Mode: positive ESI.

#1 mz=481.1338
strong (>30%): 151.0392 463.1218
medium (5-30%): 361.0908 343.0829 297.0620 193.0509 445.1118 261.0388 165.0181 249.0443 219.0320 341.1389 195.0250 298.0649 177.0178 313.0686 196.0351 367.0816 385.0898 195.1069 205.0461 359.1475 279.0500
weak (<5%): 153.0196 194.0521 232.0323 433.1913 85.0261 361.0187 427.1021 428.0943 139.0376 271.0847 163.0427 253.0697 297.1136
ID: Likely formula C22H24O12 ([M+H]+, ion C22H25O12+). (p = 0.93). Eluted at 2.1 min.
Peaks:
  151.0392: C8H7O3+
  165.0181: C8H5O4+
  177.0178: C9H5O4+
  261.0388: C13H9O6+
  279.0500: C13H11O7+
  297.0620: C13H13O8+
  341.1389: C20H21O5+
  343.0829: C18H15O7+
  361.0908: C18H17O8+
  367.0816: C20H15O7+
  427.1021: C22H19O9+
  445.1118: C22H21O10+
  463.1218: C22H23O11+

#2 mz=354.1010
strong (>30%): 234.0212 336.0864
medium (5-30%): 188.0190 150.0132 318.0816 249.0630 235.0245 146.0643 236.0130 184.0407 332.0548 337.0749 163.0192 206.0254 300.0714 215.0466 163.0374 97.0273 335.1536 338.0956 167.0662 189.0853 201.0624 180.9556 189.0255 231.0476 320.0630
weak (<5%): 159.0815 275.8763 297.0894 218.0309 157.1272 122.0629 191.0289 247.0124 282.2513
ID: Unassigned. Eluted at 2.2 min.

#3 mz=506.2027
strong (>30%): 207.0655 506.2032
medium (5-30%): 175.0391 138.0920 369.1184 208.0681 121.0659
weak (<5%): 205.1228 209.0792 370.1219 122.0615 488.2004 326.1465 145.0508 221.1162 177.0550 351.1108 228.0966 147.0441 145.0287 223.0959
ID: Likely formula C25H31NO10 ([M+H]+, ion C25H32NO10+). (p = 0.95). Eluted at 2.2 min.
Peaks:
  121.0659: C8H9O+
  138.0920: C8H12NO+
  175.0391: C10H7O3+
  205.1228: C13H17O2+
  207.0655: C11H11O4+
  369.1184: C17H21O9+
  506.2032: precursor
Ranked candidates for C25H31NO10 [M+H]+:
  19% COc1cc(C=CC(=O)OCC2OC(Oc3ccc(CCN)cc3)C(O)C(O)C2O)cc(OC)c1O (in silico)
  81% not listed

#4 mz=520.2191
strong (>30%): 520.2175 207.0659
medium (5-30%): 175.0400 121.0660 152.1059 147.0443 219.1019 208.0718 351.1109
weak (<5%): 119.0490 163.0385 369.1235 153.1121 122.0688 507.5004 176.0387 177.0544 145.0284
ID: Composition C26H34NO10+; not identified further. Class: Cinnamic acids and derivatives. (p = 0.99). Eluted at 2.2 min.
Peaks:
  119.0490: C8H7O+
  147.0443: C9H7O2+
  163.0385: C9H7O3+
  175.0400: C10H7O3+
  207.0659: C11H11O4+
  219.1019: C13H15O3+
  520.2175: precursor

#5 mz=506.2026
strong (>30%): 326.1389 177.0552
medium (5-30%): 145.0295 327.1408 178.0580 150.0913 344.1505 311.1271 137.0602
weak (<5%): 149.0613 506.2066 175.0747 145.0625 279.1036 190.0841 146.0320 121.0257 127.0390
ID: Likely formula C25H31NO10 ([M+H]+, ion C25H32NO10+). Class: Fatty Acyls. (p = 0.99). Eluted at 2.4 min.
Peaks:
  137.0602: C8H9O2+
  145.0295: C9H5O2+
  150.0913: C9H12NO+
  177.0552: C10H9O3+
  311.1271: C19H19O4+
  326.1389: C19H20NO4+
  344.1505: C19H22NO5+
  506.2066: precursor

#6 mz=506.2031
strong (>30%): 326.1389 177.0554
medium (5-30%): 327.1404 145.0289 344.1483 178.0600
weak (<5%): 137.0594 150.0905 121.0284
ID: Likely formula C25H31NO10 ([M+H]+, ion C25H32NO10+). Class: Fatty Acyls. (p = 0.99). Eluted at 2.4 min.
Peaks:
  145.0289: C9H5O2+
  177.0554: C10H9O3+
  326.1389: C19H20NO4+
  344.1483: C19H22NO5+

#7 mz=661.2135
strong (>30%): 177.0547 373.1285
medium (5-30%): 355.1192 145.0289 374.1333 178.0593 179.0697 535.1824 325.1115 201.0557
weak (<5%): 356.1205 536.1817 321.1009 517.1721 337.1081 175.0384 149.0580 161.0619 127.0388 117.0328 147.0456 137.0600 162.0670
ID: Composition C32H37O15+; not identified further. (p = 0.98). Eluted at 2.6 min.
Peaks:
  145.0289: C9H5O2+
  177.0547: C10H9O3+
  179.0697: C10H11O3+
  201.0557: C12H9O3+
  355.1192: C20H19O6+
  373.1285: C20H21O7+
  517.1721: C26H29O11+
  535.1824: C26H31O12+

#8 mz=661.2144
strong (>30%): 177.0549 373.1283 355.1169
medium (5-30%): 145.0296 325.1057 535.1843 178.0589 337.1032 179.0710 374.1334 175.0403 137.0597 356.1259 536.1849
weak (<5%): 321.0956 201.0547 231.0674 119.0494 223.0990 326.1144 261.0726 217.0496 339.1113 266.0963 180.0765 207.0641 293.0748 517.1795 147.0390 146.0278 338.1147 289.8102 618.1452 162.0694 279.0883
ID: Composition C32H37O15+; not identified further. (p = 0.98). Eluted at 2.6 min.
Peaks:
  137.0597: C8H9O2+
  177.0549: C10H9O3+
  179.0710: C10H11O3+
  201.0547: C12H9O3+
  355.1169: C20H19O6+
  373.1283: C20H21O7+
  535.1843: C26H31O12+

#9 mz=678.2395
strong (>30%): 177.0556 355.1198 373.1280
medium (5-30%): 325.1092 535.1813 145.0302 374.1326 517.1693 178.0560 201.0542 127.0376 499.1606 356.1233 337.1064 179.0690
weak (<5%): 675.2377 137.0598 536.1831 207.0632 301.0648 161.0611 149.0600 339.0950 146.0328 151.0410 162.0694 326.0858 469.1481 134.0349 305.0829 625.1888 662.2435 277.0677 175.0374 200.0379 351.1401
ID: Composition C32H40NO15+; not identified further. (p = 0.94). Eluted at 2.6 min.
Peaks:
  137.0598: C8H9O2+
  177.0556: C10H9O3+
  201.0542: C12H9O3+
  325.1092: C22H15NO2+•
  337.1064: C20H17O5+
  355.1198: C23H17NO3+•
  373.1280: C20H21O7+
  499.1606: C26H27O10+
  517.1693: C26H29O11+
  535.1813: C26H31O12+

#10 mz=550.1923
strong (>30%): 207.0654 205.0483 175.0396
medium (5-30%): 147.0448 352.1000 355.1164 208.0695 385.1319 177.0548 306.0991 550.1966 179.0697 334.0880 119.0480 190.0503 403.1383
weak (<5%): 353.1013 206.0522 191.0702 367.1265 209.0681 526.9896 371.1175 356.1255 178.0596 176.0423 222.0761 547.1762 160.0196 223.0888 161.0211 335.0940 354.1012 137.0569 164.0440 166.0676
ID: Likely formula C26H31NO12 ([M+H]+, ion C26H32NO12+). (p = 0.92). Eluted at 2.7 min.
Peaks:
  147.0448: C9H7O2+
  175.0396: C10H7O3+
  177.0548: C10H9O3+
  179.0697: C10H11O3+
  190.0503: C10H8NO3+
  191.0702: C11H11O3+
  207.0654: C11H11O4+
  306.0991: C15H16NO6+
  352.1000: C13H20O11+•
  355.1164: C20H19O6+
  385.1319: C24H19NO4+•
  403.1383: C21H23O8+
  550.1966: precursor
Ranked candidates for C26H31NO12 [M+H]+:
  15% COc1cc(C(O)C(CO)Oc2c(OC)cc(C=CC(=O)NC(CCC(=O)O)C(=O)O)cc2OC)ccc1O (in silico)
  85% not listed

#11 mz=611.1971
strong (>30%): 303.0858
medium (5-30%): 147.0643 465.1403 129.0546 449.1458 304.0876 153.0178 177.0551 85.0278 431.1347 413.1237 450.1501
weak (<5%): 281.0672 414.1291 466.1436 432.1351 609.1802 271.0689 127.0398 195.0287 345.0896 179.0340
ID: Formula C28H34O15, ion [M+H]+. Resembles Hesperidin (COc1ccc(C2CC(=O)c3c(O)cc(OC4OC(COC5OC(C)C(O)C(O)C5O)C(O)C(O)C4O)cc3O2)cc1O) but not peak for peak; possibly an isomer. The spectrum does not separate it from Neohesperidin (COc1ccc(C2CC(=O)c3c(O)cc(OC4OC(CO)C(O)C(O)C4OC4OC(C)C(O)C(O)C4O)cc3O2)cc1O). (Flavonoids). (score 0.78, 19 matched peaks). Eluted at 2.7 min.
Peaks:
  85.0278: C4H5O2+
  129.0546: C6H9O3+
  153.0178: C7H5O4+
  177.0551: C10H9O3+
  179.0340: C9H7O4+
  195.0287: C9H7O5+
  303.0858: C16H15O6+
  413.1237: C22H21O8+
  431.1347: C22H23O9+
  449.1458: C22H25O10+
  465.1403: C22H25O11+

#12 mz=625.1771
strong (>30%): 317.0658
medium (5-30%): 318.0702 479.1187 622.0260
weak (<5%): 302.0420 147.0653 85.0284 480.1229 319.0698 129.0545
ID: Neutral formula C28H32O16 ([M+H]+); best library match isorhamnetin-3-O-rutinoside, SMILES COc1cc(-c2oc3cc(O)cc(O)c3c(=O)c2OC2OC(COC3OC(C)C(O)C(O)C3O)C(O)C(O)C2O)ccc1O. The spectrum does not separate it from Isorhamnetin 3-O-neohesperidoside (COc1cc(-c2oc3cc(O)cc(O)c3c(=O)c2OC2OC(CO)C(O)C(O)C2OC2OC(C)C(O)C(O)C2O)ccc1O). (Flavonoids). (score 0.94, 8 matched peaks). Eluted at 2.7 min.
Peaks:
  85.0284: C4H5O2+
  129.0545: C6H9O3+
  147.0653: C6H11O4+
  317.0658: C16H13O7+
  479.1187: C22H23O12+

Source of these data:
Sample origin: Citrus sinensis
Mass spectrometer: maXis 4G
Preparation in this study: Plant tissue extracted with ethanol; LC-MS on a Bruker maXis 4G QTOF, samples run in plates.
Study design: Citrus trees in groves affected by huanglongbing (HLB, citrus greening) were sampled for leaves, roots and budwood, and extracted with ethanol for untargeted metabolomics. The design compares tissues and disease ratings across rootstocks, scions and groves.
Hlb disease rating: 4
Genotype: rootstock: Swingle
Health: Sick
Material: Budwood
Strain: Valencia
Dataset: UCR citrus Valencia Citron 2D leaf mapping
